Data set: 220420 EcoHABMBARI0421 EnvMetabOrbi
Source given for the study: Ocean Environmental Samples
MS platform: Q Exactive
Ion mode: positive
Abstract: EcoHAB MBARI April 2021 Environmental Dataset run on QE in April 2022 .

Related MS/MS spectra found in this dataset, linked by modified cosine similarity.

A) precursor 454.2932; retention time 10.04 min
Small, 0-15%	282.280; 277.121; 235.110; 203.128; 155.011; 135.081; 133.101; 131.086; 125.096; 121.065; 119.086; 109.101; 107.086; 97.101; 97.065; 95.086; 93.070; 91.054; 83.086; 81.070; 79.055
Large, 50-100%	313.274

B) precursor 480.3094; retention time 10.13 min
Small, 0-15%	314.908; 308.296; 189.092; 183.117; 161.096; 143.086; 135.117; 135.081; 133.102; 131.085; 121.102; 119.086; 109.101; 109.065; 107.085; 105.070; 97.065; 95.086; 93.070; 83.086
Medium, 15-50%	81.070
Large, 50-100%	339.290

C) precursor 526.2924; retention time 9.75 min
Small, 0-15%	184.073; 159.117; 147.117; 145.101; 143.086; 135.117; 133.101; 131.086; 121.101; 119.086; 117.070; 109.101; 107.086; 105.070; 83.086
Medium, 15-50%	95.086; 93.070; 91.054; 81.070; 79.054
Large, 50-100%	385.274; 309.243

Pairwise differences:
A to B: +26.016, +C2H2
A to C: +71.999, +C6

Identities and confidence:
A: LPE 16:0, C21H44NO7P, [M+H]+; lysophosphatidylethanolamine by its class-specific fragments.
B: lysophosphatidylethanolamine; LPE 18:1; C23H46NO7P; [M+H]+. The chain is known only by its carbons and double bonds.
C: [M+H]+ of LPE 22:6, C27H44NO7P (rule-based lipid annotation).
